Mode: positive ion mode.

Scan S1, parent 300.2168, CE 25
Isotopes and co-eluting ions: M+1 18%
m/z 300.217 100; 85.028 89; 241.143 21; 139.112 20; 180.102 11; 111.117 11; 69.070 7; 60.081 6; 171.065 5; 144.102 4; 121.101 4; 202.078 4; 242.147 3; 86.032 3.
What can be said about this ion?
Fragments: 241.143 C13H21O4+, 85.028 C4H5O2+. Level 3: CAR 9:1 | C16H29NO4 | [M+H]+. Eluted at 785 s.

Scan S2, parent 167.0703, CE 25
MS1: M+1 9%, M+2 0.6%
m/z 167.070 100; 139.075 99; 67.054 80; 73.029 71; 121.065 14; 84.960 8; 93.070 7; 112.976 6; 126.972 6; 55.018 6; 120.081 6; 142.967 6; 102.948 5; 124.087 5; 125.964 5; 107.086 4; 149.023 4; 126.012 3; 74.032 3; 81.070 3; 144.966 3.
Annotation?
Ion formula C9H11O3+; adduct and structure open. Eluted at 788 s.

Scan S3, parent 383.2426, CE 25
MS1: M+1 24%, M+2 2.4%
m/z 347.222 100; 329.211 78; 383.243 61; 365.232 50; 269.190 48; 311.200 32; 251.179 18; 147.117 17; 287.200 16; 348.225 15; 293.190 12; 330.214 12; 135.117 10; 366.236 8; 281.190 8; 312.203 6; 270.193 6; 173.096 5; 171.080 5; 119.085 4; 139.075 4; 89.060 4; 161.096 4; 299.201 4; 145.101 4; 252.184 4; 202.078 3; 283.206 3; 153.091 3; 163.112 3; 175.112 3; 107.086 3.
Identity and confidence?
Ion C21H35O6+, likely [M+H]+ of C21H34O6; structure open. Eluted at 793 s.

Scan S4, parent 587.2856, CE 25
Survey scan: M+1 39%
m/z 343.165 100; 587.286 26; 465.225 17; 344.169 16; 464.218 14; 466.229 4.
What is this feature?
Ion C33H39N4O6+, likely [M+H]+ of C33H38N4O6; structure open. Eluted at 794 s.
Chance of each structure for C33H38N4O6 [M+H]+: C=CC1=C(C)C(Cc2[nH]c(C=C3N=C(CC4NC(=O)C(C)=C4C=C)C(C)=C3CCC(=O)O)c(CCC(=O)O)c2C)NC1=O (in silico) 0.13; not listed 0.87

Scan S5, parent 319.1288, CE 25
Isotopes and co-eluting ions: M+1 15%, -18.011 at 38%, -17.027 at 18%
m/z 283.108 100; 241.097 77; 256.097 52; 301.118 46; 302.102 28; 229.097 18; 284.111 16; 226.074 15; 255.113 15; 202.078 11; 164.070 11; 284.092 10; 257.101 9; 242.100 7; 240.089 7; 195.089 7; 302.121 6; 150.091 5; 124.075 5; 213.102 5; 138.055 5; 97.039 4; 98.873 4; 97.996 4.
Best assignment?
Ion C16H19N2O5+, likely [M+H]+ of C16H18N2O5; structure open. Eluted at 796 s.
Chance of each structure for C16H18N2O5 [M+H]+: C=CC1=C(C)C(=O)NC1(O)C=C1NC(=O)C(CCC(=O)O)=C1C 0.19; C=CC1=C(C)C(=O)NC1=CC1(O)NC(=O)C(CCC(=O)O)=C1C 0.08; C=CC1=C(C)C(O)(C=C2NC(=O)C(CCC(=O)O)=C2C)NC1=O 0.06; not listed 0.67

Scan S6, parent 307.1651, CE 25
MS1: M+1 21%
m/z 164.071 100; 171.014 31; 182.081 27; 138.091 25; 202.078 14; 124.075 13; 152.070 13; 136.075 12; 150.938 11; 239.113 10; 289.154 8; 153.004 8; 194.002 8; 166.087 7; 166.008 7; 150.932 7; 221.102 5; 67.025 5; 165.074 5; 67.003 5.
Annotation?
Fragments: 182.081 C9H12NO3+, 164.071 C9H10NO2+, 138.091 C8H12NO+, 124.075 C7H10NO+. Ion formula C16H23N2O4+; adduct and structure open. Eluted at 800 s.

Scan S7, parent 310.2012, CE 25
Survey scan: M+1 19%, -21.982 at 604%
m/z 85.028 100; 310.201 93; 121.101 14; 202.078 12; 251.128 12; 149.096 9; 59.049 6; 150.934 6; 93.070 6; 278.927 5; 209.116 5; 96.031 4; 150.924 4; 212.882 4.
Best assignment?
Ion formula C17H28NO4+; adduct and structure open. Eluted at 800 s.

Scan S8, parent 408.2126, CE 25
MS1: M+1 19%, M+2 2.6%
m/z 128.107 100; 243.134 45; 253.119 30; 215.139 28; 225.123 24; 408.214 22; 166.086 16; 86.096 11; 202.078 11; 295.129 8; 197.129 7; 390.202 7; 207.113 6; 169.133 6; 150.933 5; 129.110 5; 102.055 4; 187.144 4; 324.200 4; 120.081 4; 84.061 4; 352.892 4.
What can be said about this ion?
Ion C20H30N3O6+, likely [M+H]+ of C20H29N3O6; structure open. Eluted at 801 s.
Chance of each structure for C20H29N3O6 [M+H]+: CC(=O)NC(CC(C)C)C(=O)NC(CO)C(=O)NC(Cc1ccccc1)C(=O)O (in silico) 0.07; CCC(C)C(NC(C)=O)C(=O)NC(CO)C(=O)NC(Cc1ccccc1)C(=O)O (in silico) 0.06; not listed 0.87

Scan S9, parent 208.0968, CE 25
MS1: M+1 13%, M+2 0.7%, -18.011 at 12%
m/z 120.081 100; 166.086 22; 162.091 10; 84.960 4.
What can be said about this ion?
N-acetylphenylalanine, C11H13NO3, [M+H]+, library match (level 2). SMILES CC(=O)NC(Cc1ccccc1)C(=O)O. Eluted at 806 s.

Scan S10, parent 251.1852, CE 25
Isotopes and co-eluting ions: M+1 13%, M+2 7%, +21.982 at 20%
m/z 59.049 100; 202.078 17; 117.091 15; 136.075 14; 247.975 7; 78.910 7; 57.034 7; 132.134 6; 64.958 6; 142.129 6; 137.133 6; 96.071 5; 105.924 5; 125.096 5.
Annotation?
Fragments: 137.133 C10H17+, 117.091 C6H13O2+, 59.049 C3H7O+, 57.034 C3H5O+. Ion C12H27O5+, likely [M+H]+ of C12H26O5; structure open. Eluted at 806 s.
Chance of each structure for C12H26O5 [M+H]+: Tetrapropylene glycol, CC(O)COC(C)COC(C)COC(C)CO 0.48; CC(O)COCC(C)OC(C)COCC(C)O 0.06; 3-[3-[3-(3-hydroxypropoxy)propoxy]propoxy]propan-1-ol, OCCCOCCCOCCCOCCCO 0.05; CC(O)COC(C)COCC(C)OCC(C)O 0.03; not listed 0.38

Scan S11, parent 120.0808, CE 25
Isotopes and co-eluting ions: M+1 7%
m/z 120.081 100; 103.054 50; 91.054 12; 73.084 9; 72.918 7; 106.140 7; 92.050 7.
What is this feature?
Fragment formulas: 103.054 C8H7+, 91.054 C7H7+. Ion formula C8H10N+; adduct and structure open. Eluted at 807 s.

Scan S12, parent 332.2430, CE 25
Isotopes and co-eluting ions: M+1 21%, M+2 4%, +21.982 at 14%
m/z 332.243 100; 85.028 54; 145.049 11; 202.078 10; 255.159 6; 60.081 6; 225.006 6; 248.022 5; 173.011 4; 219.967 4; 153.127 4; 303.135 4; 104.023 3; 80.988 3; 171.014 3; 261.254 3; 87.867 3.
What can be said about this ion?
Fragments are those of a acylcarnitine. Mass fits CAR 10:0;O, C17H33NO5, as [M+H]+. Eluted at 807 s.

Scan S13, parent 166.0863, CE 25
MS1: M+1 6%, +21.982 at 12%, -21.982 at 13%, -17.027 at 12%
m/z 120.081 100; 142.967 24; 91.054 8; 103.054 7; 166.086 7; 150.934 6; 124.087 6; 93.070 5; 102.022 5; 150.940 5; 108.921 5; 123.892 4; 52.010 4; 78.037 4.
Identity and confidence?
Ion formula C9H12NO2+; adduct and structure open. Possibly formed in the source. Eluted at 808 s.

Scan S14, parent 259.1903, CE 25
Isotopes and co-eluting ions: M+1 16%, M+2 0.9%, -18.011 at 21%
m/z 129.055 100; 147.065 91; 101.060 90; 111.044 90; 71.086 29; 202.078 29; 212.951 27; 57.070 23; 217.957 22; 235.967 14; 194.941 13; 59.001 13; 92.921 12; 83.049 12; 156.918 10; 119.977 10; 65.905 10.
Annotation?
Fragment formulas: 147.065 C6H11O4+, 129.055 C6H9O3+, 111.044 C6H7O2+, 101.060 C5H9O2+. Ion C14H27O4+, likely [M+H]+ of C14H26O4; structure open. Eluted at 808 s.
Chance of each structure for C14H26O4 [M+H]+: Mono(2-ethylhexyl) adipate, CCCCC(CC)COC(=O)CCCCC(=O)O 0.12; Diisobutyl adipate, CC(C)COC(=O)CCCCC(=O)OCC(C)C 0.06; dibutyladipate, CCCCOC(=O)CCCCC(=O)OCCCC 0.04; not listed 0.78

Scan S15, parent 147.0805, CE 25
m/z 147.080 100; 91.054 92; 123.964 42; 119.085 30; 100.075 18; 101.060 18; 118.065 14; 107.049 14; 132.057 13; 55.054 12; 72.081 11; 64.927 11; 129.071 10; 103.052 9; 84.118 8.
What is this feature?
Ion formula C10H11O+; adduct and structure open. Eluted at 810 s.

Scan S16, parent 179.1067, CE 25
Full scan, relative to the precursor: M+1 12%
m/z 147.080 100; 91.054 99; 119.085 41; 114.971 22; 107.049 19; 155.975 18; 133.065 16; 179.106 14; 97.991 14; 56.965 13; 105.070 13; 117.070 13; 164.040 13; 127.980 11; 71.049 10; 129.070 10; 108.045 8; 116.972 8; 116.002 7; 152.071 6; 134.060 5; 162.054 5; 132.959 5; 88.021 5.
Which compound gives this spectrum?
Fragments: 147.080 C10H11O+, 133.065 C9H9O+, 119.085 C9H11+, 107.049 C7H7O+, 105.070 C8H9+, 91.054 C7H7+. Ion formula C11H15O2+; adduct and structure open. Eluted at 810 s.

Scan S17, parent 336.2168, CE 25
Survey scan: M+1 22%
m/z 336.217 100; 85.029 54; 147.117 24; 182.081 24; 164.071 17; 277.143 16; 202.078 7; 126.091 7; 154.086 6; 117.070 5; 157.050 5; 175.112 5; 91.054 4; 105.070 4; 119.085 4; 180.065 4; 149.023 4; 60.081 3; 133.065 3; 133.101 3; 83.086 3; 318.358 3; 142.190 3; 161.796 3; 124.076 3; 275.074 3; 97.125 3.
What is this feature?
Ion formula C19H30NO4+; adduct and structure open. Eluted at 812 s.

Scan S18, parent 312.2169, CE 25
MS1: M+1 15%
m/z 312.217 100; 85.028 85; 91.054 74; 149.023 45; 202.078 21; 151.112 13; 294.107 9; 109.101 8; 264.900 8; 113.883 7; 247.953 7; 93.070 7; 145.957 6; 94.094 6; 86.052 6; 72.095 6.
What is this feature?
Ion formula C17H30NO4+; adduct and structure open. Eluted at 815 s.

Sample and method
Source: Homo sapiens
MS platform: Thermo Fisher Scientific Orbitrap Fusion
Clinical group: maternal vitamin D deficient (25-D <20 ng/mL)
Extract: methanol
Material: infant stool
Run details: vitamin d status: Low; sample source: Infant Stool MS Ionization; chromatography: Reversed phase; Phenomenex Luna C18 (100 mm x 1 mm, 3-micron, 100 angstrom Pore)
Data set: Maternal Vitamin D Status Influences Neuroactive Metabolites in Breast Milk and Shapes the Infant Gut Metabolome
